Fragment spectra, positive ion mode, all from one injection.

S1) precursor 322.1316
69.0703 50 C5H9+
84.0810 40 C5H10N+
86.0966 66 C5H12N+
88.0394 48 C3H6NO2+
98.0965 179 C6H12N+
144.1021 194 C7H14NO2+
179.0372 627 C9H8ClN2+
247.1002 177 C14H16ClN2+ (loss of C2H5NO2)
264.1269 38 C14H19ClN3+ (loss of C2H2O2)
322.1321 999 C16H21ClN3O2+ (precursor)
Annotation: C16H21ClN3O2+; most likely C16H20ClN3O2 as [M+H]+. No structure assigned. (p = 1.00). Retention 2.3 min.
Chance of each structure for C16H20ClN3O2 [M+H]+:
15% CC(CCCNC(=O)CO)Nc1ccnc2cc(Cl)ccc12
13% CC(CCCNCC(=O)O)Nc1ccnc2cc(Cl)ccc12 (in silico)
72% other

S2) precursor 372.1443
70.0654 51 C4H8N+
72.0812 50 C4H10N+
84.0810 81 C5H10N+
86.0966 92 C5H12N+
116.0708 22 C5H10NO2+
126.0527 268 C4H9NNaO2+
129.1023 42 C6H13N2O+
194.1151 45 C9H17NNaO2+
247.1000 336 C14H16ClN2+
372.1455 999 C18H24ClN3NaO2+ (precursor)
Annotation: C18H24ClN3NaO2+; most likely C18H24ClN3O2 as [M+Na]+. No structure assigned. This ion alone may not settle the call. (p = 0.92). Retention 2.2 min.

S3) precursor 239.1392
84.0811 120 C5H10N+
130.0864 56 C6H12NO2+
134.0966 999 C9H12N+
139.1232 50 C8H15N2+
175.1234 201 C11H15N2+ (loss of CH2O2 + H2O)
176.1071 125 C11H14NO+ (loss of CH5NO2)
193.1335 108 C11H17N2O+ (loss of CH2O2)
197.1285 500 C10H17N2O2+ (loss of C2H2O)
221.1290 434 C12H17N2O2+ (loss of H2O)
239.1393 283 C12H19N2O3+ (precursor)
Annotation: C12H19N2O3+; most likely C12H18N2O3 as [M+H]+. No structure assigned. Class: Carboxylic acids and derivatives. (p = 0.97). Retention 2.1 min.
Chance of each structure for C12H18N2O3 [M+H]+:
13% CC(=O)NC(CCCCn1cccc1)C(=O)O (in silico)
6% CC(=O)c1cccn1CCCCC(N)C(=O)O (in silico)
81% other

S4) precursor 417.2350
70.0654 377 C4H8N+
72.0811 999 C4H10N+
84.0809 181 C5H10N+
86.0965 655 C5H12N+
102.0549 181 C4H8NO2+
129.1022 159 C6H13N2O+
132.1020 303 C6H14NO2+
189.1245 232 C8H17N2O3+
201.1234 445 C9H17N2O3+
229.1191 262 C10H17N2O4+
Annotation: C18H33N4O7+; most likely C18H32N4O7 as [M+H]+. No structure assigned. (p = 0.93). Retention 2.1 min.

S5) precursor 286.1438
55.0547 71 C4H7+
70.0655 131 C4H8N+
72.0811 80 C4H10N+
83.0492 55 C5H7O+
84.0810 167 C5H10N+
86.0964 197 C5H12N+
101.0597 116 C5H9O2+
129.1027 78
186.0915 430 C12H12NO+
286.1445 999 C17H20NO3+ (precursor)
Annotation: Best ion formula, uncertain: C17H20NO3+. (p = 0.70). Retention 2.1 min.

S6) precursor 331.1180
84.0810 41
123.0441 140 C7H7O2+
149.0599 999 C9H9O2+
161.0592 51 C10H9O2+
165.0551 94 C9H9O3+
295.0969 106 C18H15O4+ (loss of 2 H2O)
313.1075 186 C18H17O5+ (loss of H2O)
Annotation: C18H19O6+; most likely C18H18O6 as [M+H]+. No structure assigned. (p = 0.98). Retention 2.8 min.
Chance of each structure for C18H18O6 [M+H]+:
13% 3,4-bis[(3,4-dihydroxyphenyl)methyl]oxolan-2-one, O=C1OCC(Cc2ccc(O)c(O)c2)C1Cc1ccc(O)c(O)c1
6% O=C1OCC(Cc2cc(O)cc(O)c2)C1Cc1cc(O)cc(O)c1 (in silico)
81% other

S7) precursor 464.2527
70.0655 148 C4H8N+
72.0812 54 C4H10N+
84.0809 76 C5H10N+
86.0966 155 C5H12N+
110.0714 44 C5H8N3+
116.0706 50 C5H10NO2+
120.0811 44 C8H10N+
129.1023 63 C6H13N2O+
343.1163 34
464.2524 999 C25H35N3NaO4+ (precursor)
Annotation: C25H35N3NaO4+; most likely C25H35N3O4 as [M+Na]+. No structure assigned. This ion alone may not settle the call. (p = 0.91). Retention 2.6 min.

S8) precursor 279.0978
84.0811 138 C5H10N+
86.0965 115
149.0234 321 C8H5O3+
150.0793 229 C8H10N2O+•
187.0866 250 C11H11N2O+ (loss of C2H4O4)
189.1024 138 C11H13N2O+ (loss of C2H2O4)
205.0969 115 C11H13N2O2+ (loss of C2H2O3)
215.0820 105 C12H11N2O2+ (loss of CH2O2 + H2O)
233.0922 469 C12H13N2O3+ (loss of CH2O2)
279.0970 999 C13H15N2O5+ (precursor)
Annotation: The ion is C13H15N2O5+. Class: Carboxylic acids and derivatives. (p = 0.99). Retention 2.0 min.

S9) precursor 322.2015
55.0549 133 C4H7+
70.0656 236 C4H8N+
72.0811 174 C4H10N+
84.0810 300 C5H10N+
86.0966 305 C5H12N+
120.0808 172 C8H10N+
126.0914 135 C7H12NO+
204.1387 302 C13H18NO+
222.1494 223 C13H20NO2+
322.2034 999 C18H28NO4+ (precursor)
Annotation: The ion is C18H28NO4+. (p = 0.93). Retention 2.6 min.

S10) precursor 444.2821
70.0655 245 C4H8N+
72.0811 999 C4H10N+
84.0809 208 C5H10N+
86.0967 235 C5H12N+
129.1023 414 C6H13N2O+
157.0975 279 C7H13N2O2+
171.1492 183 C9H19N2O+
199.1445 130 C10H19N2O2+
256.1665 370 C12H22N3O3+
327.2379 114
Annotation: C20H38N5O6+; most likely C20H37N5O6 as [M+H]+. No structure assigned. (p = 0.97). Retention 2.1 min.
Chance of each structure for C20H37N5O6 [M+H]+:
12% CC(NC(=O)C(NC(=O)C(NC(=O)C(NC(=O)CN)C(C)C)C(C)C)C(C)C)C(=O)O (in silico)
3% CC(NC(=O)C(NC(=O)C(NC(=O)CN)C(C)C)C(C)C)C(=O)NC(C(=O)O)C(C)C (in silico)
85% other

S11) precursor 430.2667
70.0655 114 C4H8N+
72.0811 380 C4H10N+
84.0810 160 C5H10N+
86.0965 540 C5H12N+
129.1019 148 C6H13N2O+
143.1180 999 C7H15N2O+
171.1130 638 C8H15N2O2+
228.1344 322 C10H18N3O3+
260.1609 102 C11H22N3O4+
313.2228 179 C15H29N4O3+
Annotation: C19H36N5O6+; most likely C19H35N5O6 as [M+H]+. No structure assigned. (p = 0.97). Retention 2.1 min.

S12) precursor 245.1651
70.0656 197 C4H8N+
86.0966 999 C5H12N+
108.0809 64 C7H10N+
120.0811 144 C8H10N+
121.0887 603 C8H11N+•
122.0966 159 C8H12N+
199.1115 67 C14H15O+ (loss of CH6N2)
200.1423 81
217.1703 127 C14H21N2+ (loss of CO)
245.1660 851 C15H21N2O+ (precursor)
Annotation: Best ion formula, uncertain: C15H21N2O+. (p = 0.82). Retention 3.1 min.

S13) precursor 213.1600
70.0655 293 C4H8N+
71.0860 72 C5H11+
72.0811 204 C4H10N+
84.0811 74 C5H10N+
86.0966 276 C5H12N+
88.0756 76 C4H10NO+
99.0806 72 C6H11O+
115.0867 999 C5H11N2O+ (loss of C6H10O)
195.1503 78
213.1594 145 C11H21N2O2+ (precursor)
Annotation: The ion is C11H21N2O2+. (p = 1.00). Retention 2.8 min.

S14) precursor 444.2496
83.0857 88 C6H11+
126.0913 80 C7H12NO+
152.0709 208 C8H10NO2+
168.1020 110 C9H14NO2+
227.1183 68 C14H15N2O+
229.1338 103 C14H17N2O+
283.1444 112 C17H19N2O2+
301.1550 999 C17H21N2O3+
426.2418 77
444.2500 494 C24H34N3O5+ (precursor)
Annotation: C24H34N3O5+; most likely C24H33N3O5 as [M+H]+. No structure assigned. (p = 0.89). Retention 3.0 min.

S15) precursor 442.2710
70.0654 371 C4H8N+
72.0811 762 C4H10N+
84.0809 267 C5H10N+
86.0966 472 C5H12N+
107.0492 162 C7H7O+
120.0808 116 C8H10N+
205.1344 217 C12H17N2O+
206.1178 999 C12H16NO2+
425.2435 118 C25H33N2O4+ (loss of NH3)
442.2704 675 C25H36N3O4+ (precursor)
Annotation: C25H36N3O4+; most likely C25H35N3O4 as [M+H]+. No structure assigned. (p = 0.93). Retention 2.6 min.
Chance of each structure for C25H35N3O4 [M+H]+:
17% NCCCCN(CCCNC(=O)CCc1ccc(O)cc1)C(=O)CCc1ccc(O)cc1 (in silico)
3% O=C(CCc1ccc(O)cc1)NCCCCNCCCNC(=O)CCc1ccc(O)cc1 (in silico)
80% other

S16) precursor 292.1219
58.0657 17 C3H8N+
69.0702 31 C5H9+
84.0809 38 C5H10N+
86.0967 28 C5H12N+
112.1122 17 C7H14N+
114.0913 35 C6H12NO+
114.1279 77 C7H16N+
179.0372 402 C9H8ClN2+
247.1000 54 C14H16ClN2+ (loss of CH3NO)
292.1217 999 C15H19ClN3O+ (precursor)
Annotation: C15H19ClN3O+; most likely C15H18ClN3O as [M+H]+. No structure assigned. (p = 0.83). Retention 2.6 min.
Chance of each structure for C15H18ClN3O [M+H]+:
14% CC(CCCNC=O)Nc1ccnc2cc(Cl)ccc12 (in silico)
86% other

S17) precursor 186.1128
83.0857 109 C6H11+
126.0914 999 C7H12NO+ (loss of C2H4O2)
140.1070 99 C8H14NO+ (loss of CH2O2)
186.1127 436 C9H16NO3+ (precursor)
Annotation: The ion is C9H16NO3+. (p = 0.99). Retention 2.5 min.

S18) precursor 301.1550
70.0656 100 C4H8N+
74.0239 192 C2H4NO2+
83.0858 129 C6H11+
84.0811 275 C5H10N+
86.0967 394 C5H12N+
130.0653 405 C9H8N+
130.0862 94 C6H12NO2+
144.0809 999 C10H10N+
170.0603 265 C11H8NO+
301.1543 665 C17H21N2O3+ (precursor)
Annotation: The ion is C17H21N2O3+. (p = 0.99). Retention 2.8 min.

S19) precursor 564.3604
70.0655 123
84.0812 59
86.0966 152
87.0442 112 C4H7O2+
89.0599 999 C4H9O2+
116.0706 54
120.0810 57
133.0860 678 C6H13O3+
177.1119 159 C8H17O4+
180.1023 56 C10H14NO2+
Annotation: The ion is C24H54NO13+. (p = 1.00). Retention 2.7 min.

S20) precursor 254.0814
84.0810 163
86.0966 71
168.0806 248 C12H10N+ (loss of C3H2O3)
170.0957 53 C12H12N+ (loss of C3O3)
180.0810 327 C13H10N+ (loss of C2H2O3)
198.0913 85 C13H12NO+ (loss of C2O2)
208.0760 269 C14H10NO+ (loss of CH2O2)
226.0865 115 C14H12NO2+ (loss of CO)
236.0713 141 C15H10NO2+ (loss of H2O)
254.0811 999 C15H12NO3+ (precursor)
Annotation: The ion is C15H12NO3+. (p = 0.99). Retention 2.4 min.

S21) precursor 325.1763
84.0810 116 C5H10N+
86.0966 41 C5H12N+
112.0758 119 C6H10NO+
120.0811 48 C8H10N+
130.0865 161 C6H12NO2+
140.0708 98 C7H10NO2+
207.1130 68 C11H15N2O2+
225.1240 103 C11H17N2O3+
307.1653 64 C16H23N2O4+ (loss of H2O)
325.1763 999 C16H25N2O5+ (precursor)
Annotation: Best ion formula, uncertain: C16H25N2O5+. (p = 0.56). Retention 2.3 min.

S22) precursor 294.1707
84.0810 424 C5H10N+
102.0915 999 C5H12NO+
108.0808 54 C7H10N+
149.0600 112 C9H9O2+
168.1020 147 C9H14NO2+
169.1057 72
193.0858 88 C11H13O3+
276.1591 40 C16H22NO3+ (loss of H2O)
294.1705 647 C16H24NO4+ (precursor)
Annotation: The ion is C16H24NO4+. (p = 1.00). Retention 2.8 min.

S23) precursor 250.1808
55.0548 110 C4H7+
83.0493 61 C5H7O+
84.0810 35 C5H10N+
101.0598 206 C5H9O2+
107.0493 25 C7H7O+
150.1279 541 C10H16N+
250.1805 999 C15H24NO2+ (precursor)
Annotation: The ion is C15H24NO2+. (p = 1.00). Retention 2.7 min.

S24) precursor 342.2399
70.0655 999 C4H8N+
72.0812 119 C4H10N+
84.0810 167 C5H10N+
86.0966 520 C5H12N+
183.1496 246 C10H19N2O+
211.1447 189 C11H19N2O2+
229.1551 979 C11H21N2O3+
265.0865 238
297.1124 199
342.2388 167 C17H32N3O4+ (precursor)
Annotation: Formula C17H31N3O4, ion [M+H]+. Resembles diprotin A (CCC(C)C(N)C(=O)N1CCCC1C(=O)NC(C(=O)O)C(C)CC) but not peak for peak; possibly an isomer. Retention 2.6 min.

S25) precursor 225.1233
84.0811 60 C5H10N+
86.0964 45 C5H12N+
136.1115 30 C9H14N+ (loss of C2H3NO3)
153.1024 110 C8H13N2O+ (loss of C3H4O2)
161.1076 278 C10H13N2+ (loss of CH2O2 + H2O)
179.1180 515 C10H15N2O+ (loss of CH2O2)
189.1021 168 C11H13N2O+ (loss of 2 H2O)
195.1125 63 C10H15N2O2+ (loss of CH2O)
207.1129 539 C11H15N2O2+ (loss of H2O)
225.1237 999 C11H17N2O3+ (precursor)
Annotation: The ion is C11H17N2O3+. (p = 0.99). Retention 2.0 min.

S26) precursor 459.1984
70.0655 51 C4H8N+
86.0965 137 C5H12N+
126.0917 42 C7H12NO+
166.0865 999 C9H12NO2+
180.1021 47 C10H14NO2+
187.1440 41 C9H19N2O2+
274.0935 132 C12H12N5O3+
334.1147 47 C14H16N5O5+
Annotation: Formula C21H26N6O6 ([M+H]+), rings plus double bonds: 12. No structure assigned. Retention 3.0 min.

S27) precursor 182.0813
112.0758 56 C6H10NO+ (loss of C3H2O2)
122.0600 117 C7H8NO+ (loss of C2H4O2)
123.0440 97 C7H7O2+ (loss of C2H5NO)
123.0679 64 C7H9NO+•
136.0758 322 C8H10NO+ (loss of CH2O2)
140.0704 170 C7H10NO2+ (loss of C2H2O)
164.0707 228 C9H10NO2+ (loss of H2O)
165.0544 114 C9H9O3+ (loss of NH3)
176.9810 104
182.0814 999 C9H12NO3+ (precursor)
Annotation: The ion is C9H12NO3+. (p = 1.00). Retention 2.1 min.

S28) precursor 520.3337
70.0656 114
72.0812 51
84.0810 61
86.0965 112
87.0441 82 C4H7O2+
89.0599 999 C4H9O2+
129.1025 45
133.0860 579 C6H13O3+
177.1121 184 C8H17O4+
Annotation: The ion is C22H50NO12+. (p = 0.98). Retention 2.7 min.

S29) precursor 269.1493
70.0655 111 C4H8N+
84.0810 173 C5H10N+
86.0965 146 C5H12N+
110.0715 127
120.0810 144 C8H10N+
205.1336 436 C12H17N2O+ (loss of CH2O2 + H2O)
215.1182 99 C13H15N2O+ (loss of 3 H2O)
233.1283 324 C13H17N2O2+ (loss of 2 H2O)
251.1400 284 C13H19N2O3+ (loss of H2O)
269.1501 999 C13H21N2O4+ (precursor)
Annotation: C13H21N2O4+; most likely C13H20N2O4 as [M+H]+. No structure assigned. (p = 0.73). Retention 2.1 min.

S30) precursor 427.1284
99.0442 336 C5H7O2+
108.0444 243 C6H6NO+
117.0547 284 C5H9O3+
156.0114 434 C6H6NO2S+
156.0769 521 C6H10N3O2+
180.1022 377 C10H14NO2+
272.0591 196 C11H14NO5S+
311.0812 544 C12H15N4O4S+
337.0963 234 C14H17N4O4S+ (loss of C3H6O3)
427.1287 999 C17H23N4O7S+ (precursor)
Annotation: C17H23N4O7S+; most likely C17H22N4O7S as [M+H]+. No structure assigned. (p = 0.92). Retention 3.1 min.
Chance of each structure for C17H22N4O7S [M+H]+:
12% COc1cc(NS(=O)(=O)c2ccc(NC3CC(O)C(CO)O3)cc2)nc(OC)n1 (in silico)
88% other

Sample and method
Species: Homo sapiens
MS platform: Q Exactive
Study design: Pilot metabolomics of people with rheumatoid arthritis on a diet intervention. Feces, blood plasma and blood serum were sampled before (day -14), at start (day 0) and after (day +14) the diet.
Time: 14 days before diet
Material: feces
Treatment: Rox diet
Clinical group: rheumatoid arthritis
Data set: Pilot Data - Human Rheumatoid arthritis
MassIVE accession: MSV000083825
